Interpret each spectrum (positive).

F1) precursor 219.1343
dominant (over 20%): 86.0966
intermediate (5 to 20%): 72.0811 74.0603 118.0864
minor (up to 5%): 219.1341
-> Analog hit: gamma-Glutamyl-2-aminobutyric acid | CCC(NC(=O)CCC(N)C(=O)O)C(=O)O | [M+H]+ | delta -13.9793 | +H2 -O. Ion C9H19N2O4+, neutral C9H18N2O4. Probably a carbonyl reduced to CH2; the site is not known. Treat the relationship as a lead only. RT = 0.4 min.
Peak assignments: 72.0811 C4H10N+ loss of C5H9NO4; 74.0603 C3H8NO+ loss of C6H11NO3; 86.0966 C5H12N+ loss of C4H7NO4; 118.0864 C5H12NO2+ loss of C4H7NO2; 219.1341 C9H19N2O4+ precursor

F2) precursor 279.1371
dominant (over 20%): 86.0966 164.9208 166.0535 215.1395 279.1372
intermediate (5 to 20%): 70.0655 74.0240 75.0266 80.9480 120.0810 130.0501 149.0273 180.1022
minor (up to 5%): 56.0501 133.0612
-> Ion C11H23N2O4S+, likely [M+H]+ of C11H22N2O4S; structure open. Class: Carboxylic acids and derivatives. RT = 0.4 min.
Candidates for C11H22N2O4S [M+H]+, with the chance of each: Ile-Met(O), CCC(C)C(N)C(=O)NC(CC[S+](C)[O-])C(=O)O, p=0.32; CC(C)CC(N)C(=O)NC(CCS(C)=O)C(=O)O, p=0.09; other, p=0.59
Peak assignments: 56.0501 C3H6N+; 70.0655 C4H8N+; 74.0240 C2H4NO2+; 75.0266 C3H7S+; 86.0966 C5H12N+ loss of C6H11NO4S; 120.0810 C8H10N+ loss of C3H13NO4S; 130.0501 C5H8NO3+ loss of C6H15NOS; 133.0612 C4H9N2O3+ loss of C7H14OS; 149.0273 C5H9O3S+ loss of C6H14N2O; 166.0535 C5H12NO3S+ loss of C6H11NO; 180.1022 C10H14NO2+ loss of CH9NO2S; 215.1395 C10H19N2O3+ loss of CH4OS; 279.1372 C11H23N2O4S+ precursor

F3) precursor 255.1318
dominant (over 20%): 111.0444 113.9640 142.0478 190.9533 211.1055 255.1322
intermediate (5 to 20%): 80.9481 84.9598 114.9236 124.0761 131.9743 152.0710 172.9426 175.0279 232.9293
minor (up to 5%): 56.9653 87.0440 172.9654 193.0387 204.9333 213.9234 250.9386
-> Ion C10H20N2NaO4+, likely [M+Na]+ of C10H20N2O4; structure open. Class: Carboxylic acids and derivatives. RT = 0.6 min.
Peak assignments: 87.0440 C4H7O2+ loss of C6H13N2NaO2; 111.0444 C6H7O2+ loss of C4H13N2NaO2; 124.0761 C7H10NO+ loss of C3H10NNaO3; 142.0478 C4H9NNaO3+ loss of C6H11NO; 152.0710 C8H10NO2+ loss of C2H10NNaO2; 211.1055 C8H16N2NaO3+ loss of C2H4O; 255.1322 C10H20N2NaO4+ precursor

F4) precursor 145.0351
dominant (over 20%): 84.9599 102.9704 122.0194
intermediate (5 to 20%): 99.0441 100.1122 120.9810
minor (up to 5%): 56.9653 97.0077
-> Unassigned. RT = 1.0 min

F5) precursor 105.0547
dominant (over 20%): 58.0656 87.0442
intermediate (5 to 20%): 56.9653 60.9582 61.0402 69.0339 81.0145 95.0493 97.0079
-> Ion C4H9O3+, likely [M+H]+ of C4H8O3; structure open. RT = 1.2 min.
Candidates for C4H8O3 [M+H]+, with the chance of each: 4-Hydroxybutyric acid, O=C(O)CCCO, p=0.12; 3-hydroxybutyric acid, CC(O)CC(=O)O, p=0.12; other, p=0.76
Peak assignments: 69.0339 C4H5O+ loss of 2 H2O; 87.0442 C4H7O2+ loss of H2O

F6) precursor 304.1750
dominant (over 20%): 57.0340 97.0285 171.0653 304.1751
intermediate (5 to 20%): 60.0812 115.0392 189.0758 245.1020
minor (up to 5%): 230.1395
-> Ion formula C14H26NO6+; adduct and structure open. RT = 1.5 min.
Peak assignments: 57.0340 C3H5O+; 60.0812 C3H10N+; 97.0285 C5H5O2+; 115.0392 C5H7O3+ loss of C9H19NO3; 171.0653 C8H11O4+ loss of C6H15NO2; 189.0758 C8H13O5+ loss of C6H13NO; 230.1395 C11H20NO4+ loss of C3H6O2; 245.1020 C11H17O6+ loss of C3H9N; 304.1751 C14H26NO6+ precursor

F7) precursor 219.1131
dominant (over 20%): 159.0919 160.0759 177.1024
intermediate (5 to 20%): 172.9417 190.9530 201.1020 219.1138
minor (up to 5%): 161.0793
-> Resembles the [M+H]+ spectrum of C5:0 Serotonin (CCCCC(=O)NCCc1c[nH]c2ccc(O)cc12, m/z 261.1598); the precursor differs by -C3H6. Likely C12H14N2O2, observed as [M+H]+. The scaffold is a hypothesis. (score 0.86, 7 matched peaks). RT = 1.8 min.
Peak assignments: 159.0919 C10H11N2+ loss of C2H4O2; 160.0759 C10H10NO+ loss of C2H5NO; 177.1024 C10H13N2O+ loss of C2H2O; 201.1020 C12H13N2O+ loss of H2O; 219.1138 C12H15N2O2+ precursor

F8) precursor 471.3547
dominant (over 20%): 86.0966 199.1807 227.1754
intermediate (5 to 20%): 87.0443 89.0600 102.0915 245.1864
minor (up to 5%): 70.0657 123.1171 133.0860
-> Ion formula C24H47N4O5+; adduct and structure open. RT = 2.6 min.
Peak assignments: 70.0657 C4H8N+; 86.0966 C5H12N+; 87.0443 C4H7O2+; 102.0915 C5H12NO+; 123.1171 C9H15+; 199.1807 C11H23N2O+; 227.1754 C12H23N2O2+; 245.1864 C12H25N2O3+

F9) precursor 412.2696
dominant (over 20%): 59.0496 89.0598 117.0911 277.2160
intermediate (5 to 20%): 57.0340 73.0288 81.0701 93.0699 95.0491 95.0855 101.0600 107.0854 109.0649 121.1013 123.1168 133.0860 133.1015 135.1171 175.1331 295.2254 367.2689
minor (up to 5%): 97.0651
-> Ion formula C22H38NO6+; adduct and structure open. RT = 2.7 min.
Peak assignments: 57.0340 C3H5O+; 59.0496 C3H7O+; 73.0288 C3H5O2+; 81.0701 C6H9+; 93.0699 C7H9+; 95.0491 C6H7O+; 95.0855 C7H11+; 97.0651 C6H9O+; 101.0600 C5H9O2+; 107.0854 C8H11+; 109.0649 C7H9O+; 117.0911 C6H13O2+; 121.1013 C9H13+; 123.1168 C9H15+; 133.1015 C10H13+; 135.1171 C10H15+; 175.1331 C9H19O3+; 277.2160 C18H29O2+ loss of C4H9NO4; 295.2254 C18H31O3+ loss of C4H7NO3

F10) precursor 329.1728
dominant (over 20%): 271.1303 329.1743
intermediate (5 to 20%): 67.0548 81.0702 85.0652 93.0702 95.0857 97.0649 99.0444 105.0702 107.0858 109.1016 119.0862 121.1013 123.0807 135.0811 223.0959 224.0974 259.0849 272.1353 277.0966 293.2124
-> Ion C18H26NaO4+, likely [M+Na]+ of C18H26O4; structure open. RT = 2.9 min.
Candidates for C18H26O4 [M+Na]+, with the chance of each: C=C1C(=O)OC2C1CCC(C)C1CCC3OC(C)(C)OCC312, p=0.05; C=C1C(=O)OC2CC(C)C3CC4OC(C)(C)OC4C3(C)CC12, p=0.05; other, p=0.90
Peak assignments: 67.0548 C5H7+; 81.0702 C6H9+; 85.0652 C5H9O+; 93.0702 C7H9+; 95.0857 C7H11+; 97.0649 C6H9O+; 99.0444 C5H7O2+; 105.0702 C8H9+; 107.0858 C8H11+; 109.1016 C8H13+; 119.0862 C9H11+; 121.1013 C9H13+; 123.0807 C8H11O+; 135.0811 C9H11O+ loss of C9H15NaO3; 223.0959 C12H15O4+ loss of C6H11Na; 271.1303 C15H20NaO3+ loss of C3H6O; 329.1743 C18H26NaO4+ precursor

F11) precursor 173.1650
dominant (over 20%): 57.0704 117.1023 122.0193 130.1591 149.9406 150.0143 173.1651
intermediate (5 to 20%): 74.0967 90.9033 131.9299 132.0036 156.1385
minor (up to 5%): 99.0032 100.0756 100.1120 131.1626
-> Ion C9H21N2O+, likely [M+H]+ of C9H20N2O; structure open. Class: Organic carbonic acids and derivatives. RT = 3.0 min.
Candidates for C9H20N2O [M+H]+, with the chance of each: 1,1-dibutylurea, CCCCN(CCCC)C(N)=O, p=0.53; other, p=0.47
Peak assignments: 57.0704 C4H9+ loss of C5H12N2O; 74.0967 C4H12N+ loss of C5H9NO; 100.0756 C5H10NO+ loss of C4H11N; 100.1120 C6H14N+ loss of C3H7NO; 117.1023 C5H13N2O+ loss of C4H8; 130.1591 C8H20N+ loss of HNCO; 156.1385 C9H18NO+ loss of NH3; 173.1651 C9H21N2O+ precursor

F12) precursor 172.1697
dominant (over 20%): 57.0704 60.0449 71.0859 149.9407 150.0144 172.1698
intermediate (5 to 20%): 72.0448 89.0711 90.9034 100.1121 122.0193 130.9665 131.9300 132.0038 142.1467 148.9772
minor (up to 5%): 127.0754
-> Ion C10H22NO+, likely [M+H]+ of C10H21NO; structure open. RT = 3.3 min.
Candidates for C10H21NO [M+H]+, with the chance of each: N-octan-3-ylacetamide, CCCCCC(CC)NC(C)=O, p=0.18; N-octylacetamide, CCCCCCCCNC(C)=O, p=0.04; other, p=0.78
Peak assignments: 57.0704 C4H9+ loss of C6H13NO; 60.0449 C2H6NO+ loss of C8H16; 71.0859 C5H11+ loss of C5H11NO; 72.0448 C3H6NO+ loss of C7H16; 100.1121 C6H14N+ loss of C4H8O; 172.1698 C10H22NO+ precursor

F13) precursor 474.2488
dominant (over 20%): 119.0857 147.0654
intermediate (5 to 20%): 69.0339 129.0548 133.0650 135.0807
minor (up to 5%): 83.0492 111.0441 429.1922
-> No confident match or formula. RT = 3.5 min

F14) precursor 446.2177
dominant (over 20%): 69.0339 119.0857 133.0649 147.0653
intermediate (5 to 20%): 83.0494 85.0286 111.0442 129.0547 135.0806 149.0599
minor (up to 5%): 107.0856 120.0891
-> Formula C23H29N5O3 ([M+Na]+), rings plus double bonds: 12. No structure assigned. RT = 3.5 min.
Peak assignments: 69.0339 C4H5O+; 83.0494 C5H7O+; 85.0286 C4H5O2+; 107.0856 C8H11+; 111.0442 C6H7O2+; 119.0857 C9H11+; 129.0547 C6H9O3+; 133.0649 C9H9O+; 135.0806 C9H11O+; 149.0599 C9H9O2+

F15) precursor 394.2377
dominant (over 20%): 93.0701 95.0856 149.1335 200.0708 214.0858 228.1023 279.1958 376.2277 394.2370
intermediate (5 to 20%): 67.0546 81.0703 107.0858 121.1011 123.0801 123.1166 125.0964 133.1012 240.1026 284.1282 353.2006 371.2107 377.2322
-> Ion formula C25H32NO3+; adduct and structure open. RT = 3.6 min.
Peak assignments: 67.0546 C5H7+; 81.0703 C6H9+; 93.0701 C7H9+; 95.0856 C7H11+; 107.0858 C8H11+; 121.1011 C9H13+; 123.0801 C8H11O+; 123.1166 C9H15+; 125.0964 C8H13O+; 133.1012 C10H13+; 149.1335 C11H17+; 200.0708 C12H10NO2+ loss of C13H22O; 214.0858 C13H12NO2+ loss of C12H20O; 228.1023 C14H14NO2+ loss of C11H18O; 240.1026 C15H14NO2+ loss of C10H18O; 279.1958 C17H27O3+ loss of C8H5N; 284.1282 C17H18NO3+ loss of C8H14; 353.2006 C22H27NO3+•; 376.2277 C25H30NO2+ loss of H2O; 394.2370 C25H32NO3+ precursor

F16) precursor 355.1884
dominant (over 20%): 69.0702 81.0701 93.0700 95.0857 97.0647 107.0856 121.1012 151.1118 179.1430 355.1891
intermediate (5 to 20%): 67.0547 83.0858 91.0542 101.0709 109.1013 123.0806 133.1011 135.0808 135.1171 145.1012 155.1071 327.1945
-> Ion C20H28NaO4+, likely [M+Na]+ of C20H28O4; structure open. RT = 3.7 min.
Peak assignments: 67.0547 C5H7+; 69.0702 C5H9+; 81.0701 C6H9+; 83.0858 C6H11+; 91.0542 C7H7+; 93.0700 C7H9+; 95.0857 C7H11+; 97.0647 C6H9O+; 107.0856 C8H11+; 109.1013 C8H13+; 121.1012 C9H13+; 123.0806 C8H11O+; 133.1011 C10H13+; 135.0808 C9H11O+; 135.1171 C10H15+; 145.1012 C11H13+; 151.1118 C10H15O+; 155.1071 C9H15O2+; 179.1430 C12H19O+ loss of C8H9NaO3; 327.1945 C19H28NaO3+ loss of CO; 355.1891 C20H28NaO4+ precursor

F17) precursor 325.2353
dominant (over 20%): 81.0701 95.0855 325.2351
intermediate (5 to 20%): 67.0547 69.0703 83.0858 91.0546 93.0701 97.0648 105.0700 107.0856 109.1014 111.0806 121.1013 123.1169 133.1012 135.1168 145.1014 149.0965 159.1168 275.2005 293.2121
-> Ion C17H34NaO4+, likely [M+Na]+ of C17H34O4; structure open. Class: Fatty Acyls. Another ion of the same compound would help confirm this. RT = 3.7 min.
Peak assignments: 67.0547 C5H7+; 69.0703 C5H9+; 81.0701 C6H9+; 83.0858 C6H11+; 91.0546 C7H7+; 93.0701 C7H9+; 95.0855 C7H11+; 97.0648 C6H9O+; 105.0700 C8H9+; 107.0856 C8H11+; 109.1014 C8H13+; 111.0806 C7H11O+; 121.1013 C9H13+; 123.1169 C9H15+; 133.1012 C10H13+ loss of C7H21NaO4; 135.1168 C10H15+ loss of C7H19NaO4; 145.1014 C11H13+ loss of C6H21NaO4; 149.0965 C10H13O+ loss of C7H21NaO3; 159.1168 C12H15+ loss of C5H19NaO4; 325.2351 C17H34NaO4+ precursor

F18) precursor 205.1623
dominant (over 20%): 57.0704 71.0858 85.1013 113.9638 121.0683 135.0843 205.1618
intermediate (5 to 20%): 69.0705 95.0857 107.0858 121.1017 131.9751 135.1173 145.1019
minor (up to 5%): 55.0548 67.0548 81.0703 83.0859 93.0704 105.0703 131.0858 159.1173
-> Ion C11H25OS+, likely [M+H]+ of C11H24OS; structure open. RT = 3.7 min.
Peak assignments: 55.0548 C4H7+ loss of C7H18OS; 57.0704 C4H9+ loss of C7H16OS; 67.0548 C5H7+ loss of C6H18OS; 69.0705 C5H9+ loss of C6H16OS; 71.0858 C5H11+ loss of C6H14OS; 81.0703 C6H9+ loss of C5H16OS; 83.0859 C6H11+ loss of C5H14OS; 85.1013 C6H13+ loss of C5H12OS; 95.0857 C7H11+ loss of C4H14OS; 121.0683 C5H13OS+ loss of C6H12; 135.0843 C6H15OS+ loss of C5H10; 205.1618 C11H25OS+ precursor

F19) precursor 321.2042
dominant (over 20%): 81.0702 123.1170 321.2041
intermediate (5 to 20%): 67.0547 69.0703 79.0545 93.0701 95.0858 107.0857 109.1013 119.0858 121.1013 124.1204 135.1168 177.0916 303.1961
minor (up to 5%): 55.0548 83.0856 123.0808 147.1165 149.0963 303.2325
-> Ion C17H30NaO4+, likely [M+Na]+ of C17H30O4; structure open. Another ion of the same compound would help confirm this. RT = 3.8 min.
Peak assignments: 55.0548 C4H7+; 67.0547 C5H7+; 69.0703 C5H9+; 79.0545 C6H7+; 81.0702 C6H9+; 83.0856 C6H11+; 93.0701 C7H9+; 95.0858 C7H11+; 107.0857 C8H11+; 109.1013 C8H13+; 119.0858 C9H11+; 121.1013 C9H13+; 123.0808 C8H11O+ loss of C9H19NaO3; 123.1170 C9H15+ loss of C8H15NaO4; 135.1168 C10H15+ loss of C7H15NaO4; 147.1165 C11H15+ loss of C6H15NaO4; 149.0963 C10H13O+ loss of C7H17NaO3; 321.2041 C17H30NaO4+ precursor

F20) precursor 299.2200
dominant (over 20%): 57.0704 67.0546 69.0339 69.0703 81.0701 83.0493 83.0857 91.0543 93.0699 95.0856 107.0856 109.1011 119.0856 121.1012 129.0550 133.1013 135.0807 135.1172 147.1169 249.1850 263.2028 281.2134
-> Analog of FA 18:1;O2; mass difference -16.0313, -CH4. Formula C17H30O4, [M+H]+. The link is tentative. RT = 3.9 min.
Peak assignments: 57.0704 C4H9+; 67.0546 C5H7+; 69.0339 C4H5O+; 69.0703 C5H9+; 81.0701 C6H9+; 83.0493 C5H7O+; 83.0857 C6H11+; 91.0543 C7H7+; 93.0699 C7H9+; 95.0856 C7H11+; 107.0856 C8H11+ loss of C9H20O4; 109.1011 C8H13+ loss of C9H18O4; 119.0856 C9H11+ loss of C8H20O4; 121.1012 C9H13+ loss of C8H18O4; 133.1013 C10H13+ loss of C7H18O4; 135.1172 C10H15+ loss of C7H16O4; 147.1169 C11H15+ loss of C6H16O4

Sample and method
Source given for the study: environmental samples
Instrument: Q Exactive
Preparation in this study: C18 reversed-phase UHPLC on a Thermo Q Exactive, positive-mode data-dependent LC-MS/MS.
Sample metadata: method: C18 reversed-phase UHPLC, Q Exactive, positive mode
Data set: EMP 500 Metabolomics
Repository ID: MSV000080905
